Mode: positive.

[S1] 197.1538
81.070: I = 48 (C6H9+)
93.070: I = 21 (C7H9+)
95.086: I = 100 (C7H11+)
109.101: I = 52 (C8H13+ (C4H8O2 lost))
119.086: I = 23 (C9H11+ (C3H10O2 lost))
121.101: I = 31
123.080: I = 53
137.060: I = 22
137.096: I = 45 (C9H13O+ (C3H8O lost))
179.107: I = 18
Best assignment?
Composition C12H21O2+; not identified further. It comes off at 496 s.

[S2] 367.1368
83.049: I = 1
99.044: I = 2 (C5H7O2+)
107.085: I = 1
109.065: I = 1 (C7H9O+)
123.080: I = 1
135.080: I = 1
195.063: I = 23 (C8H12NaO4+)
205.122: I = 1
281.100: I = 31 (C12H18NaO6+ (C4H6O2 lost))
367.136: I = 100 (precursor)
Identity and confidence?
Composition C16H24NaO8+; not identified further. It comes off at 488 s.

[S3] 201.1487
81.070: I = 41 (C6H9+)
83.086: I = 20 (C6H11+)
93.070: I = 14 (C7H9+)
109.101: I = 7 (C8H13+ (C3H8O3 lost))
111.080: I = 7 (C7H11O+ (C4H10O2 lost))
123.117: I = 100 (C9H15+ (C2H6O3 lost))
133.101: I = 35
151.112: I = 11 (C10H15O+ (CH6O2 lost))
169.122: I = 9 (C10H17O2+ (CH4O lost))
187.133: I = 35 (C10H19O3+ (CH2 lost))
What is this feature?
Composition C11H21O3+; not identified further. It comes off at 508 s.

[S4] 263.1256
121.101: I = 5
123.042: I = 25 (C5H8NaO2+)
123.080: I = 4
159.117: I = 3 (C12H15+)
163.073: I = 3 (C8H12NaO2+)
203.106: I = 3 (C13H15O2+ (H5NaO2 lost))
217.123: I = 2
245.117: I = 3
245.154: I = 4
263.126: I = 100 (precursor)
Identity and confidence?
C13H20NaO4+; most likely C13H20O4 as [M+Na]+. No structure assigned. It comes off at 487 s.

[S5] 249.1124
115.112: I = 17
117.091: I = 9 (C6H13O2+)
121.028: I = 26 (C7H5O2+)
149.060: I = 100 (C9H9O2+)
173.154: I = 9
175.112: I = 8 (C12H15O+ (C2H2O3 lost))
189.091: I = 19 (C12H13O2+ (C2H4O2 lost))
189.127: I = 7
231.138: I = 10
249.112: I = 9 (precursor)
Which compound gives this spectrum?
Composition C14H17O4+; not identified further. It comes off at 484 s.

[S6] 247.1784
93.070: I = 5 (C7H9+)
99.044: I = 13
109.065: I = 10 (C7H9O+)
133.101: I = 8
135.080: I = 9
159.117: I = 14 (C12H15+ (CH9N2NaO lost))
187.112: I = 9
189.091: I = 5
229.122: I = 6
247.178: I = 100 (precursor)
What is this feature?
Composition C13H24N2NaO+; not identified further. This ion alone may not settle the call. It comes off at 495 s.

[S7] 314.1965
99.044: I = 9 (C5H7O2+)
109.065: I = 36 (C7H9O+)
113.060: I = 13 (C6H9O2+)
123.080: I = 26
169.086: I = 100 (C9H13O3+)
247.133: I = 9 (C15H19O3+ (CH9NO2 lost))
251.164: I = 11 (C15H23O3+ (CH5NO2 lost))
265.143: I = 12 (C15H21O4+ (CH7NO lost))
279.159: I = 18 (C16H23O4+ (H2O + NH3 lost))
297.170: I = 20 (C16H25O5+ (NH3 lost))
Identity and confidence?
C16H28NO5+; most likely C16H24O5 as [M+NH4]+. No structure assigned. It comes off at 489 s.

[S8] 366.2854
81.070: I = 17 (C6H9+)
97.065: I = 10 (C6H9O+)
99.080: I = 40 (C6H11O+)
101.096: I = 11 (C6H13O+)
115.075: I = 37 (C6H11O2+)
117.091: I = 25 (C6H13O2+)
157.122: I = 100 (C9H17O2+)
175.133: I = 10 (C9H19O3+)
331.191: I = 12
349.259: I = 21 (C18H37O6+ (NH3 lost))
Identity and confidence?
C18H40NO6+; most likely C18H36O6 as [M+NH4]+. No structure assigned. It comes off at 499 s.
Structure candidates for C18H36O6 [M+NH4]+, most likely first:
7% CC1COC(C)COC(C)COC(C)COC(C)COC(C)CO1
4% 1,5,9,13,17,21-hexaoxacyclotetracosane, C1COCCCOCCCOCCCOCCCOCCCOC1
4% C=CCOCC(C)OCC(C)OCC(C)OCC(C)OCC(C)O
85% something else

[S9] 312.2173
121.101: I = 27
123.081: I = 29
147.117: I = 33 (C11H15+)
149.096: I = 48 (C10H13O+)
165.128: I = 38 (C11H17O+)
231.174: I = 28 (C16H23O+ (CH7NO3 lost))
249.185: I = 100 (C16H25O2+ (CH5NO2 lost))
267.196: I = 94 (C16H27O3+ (CH3NO lost))
277.180: I = 82 (C17H25O3+ (H2O + NH3 lost))
295.190: I = 45 (C17H27O4+ (NH3 lost))
Annotation?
C17H30NO4+; most likely C17H26O4 as [M+NH4]+. No structure assigned. It comes off at 494 s.

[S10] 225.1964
81.070: I = 7 (C6H9+)
93.070: I = 7 (C7H9+)
107.086: I = 9 (C8H11+)
110.096: I = 8 (C7H12N+)
121.101: I = 7
124.112: I = 13 (C8H14N+)
138.128: I = 10 (C9H16N+ (C4H9NO lost))
163.148: I = 9 (C12H19+ (CH6N2O lost))
180.175: I = 100 (C12H22N+ (CH3NO lost))
208.170: I = 11 (C13H22NO+ (NH3 lost))
What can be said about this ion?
Composition C13H25N2O+; not identified further. It comes off at 494 s.

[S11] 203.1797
95.086: I = 33 (C7H11+)
105.070: I = 19 (C8H9+ (C7H14 lost))
107.086: I = 21 (C8H11+ (C7H12 lost))
109.101: I = 22 (C8H13+ (C7H10 lost))
119.086: I = 19 (C9H11+ (C6H12 lost))
121.101: I = 16
133.101: I = 18
147.117: I = 30 (C11H15+ (C4H8 lost))
161.133: I = 15 (C12H17+ (C3H6 lost))
203.179: I = 100 (precursor)
Which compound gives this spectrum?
Composition C15H23+; not identified further. It comes off at 507 s.

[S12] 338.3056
84.081: I = 19 (C5H10N+)
85.065: I = 16 (C5H9O+)
114.091: I = 19 (C6H12NO+)
138.128: I = 50 (C9H16N+)
168.138: I = 44 (C10H18NO+)
170.154: I = 18 (C10H20NO+)
238.217: I = 29 (C15H28NO+)
268.227: I = 52 (C16H30NO2+ (C5H10 lost))
270.243: I = 26 (C16H32NO2+ (C5H8 lost))
338.305: I = 100 (precursor)
Annotation?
Composition C21H40NO2+; not identified further. It comes off at 500 s.

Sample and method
Source given for the study: environmental samples
Instrument: Q Exactive
Preparation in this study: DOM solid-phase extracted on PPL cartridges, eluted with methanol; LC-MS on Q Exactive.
Sample metadata: setting: water depth 2 m; extract: PPL solid-phase extraction, methanol; material: seawater dissolved organic matter (PPL extract)
Data set: DOM - Patagonia Fjord
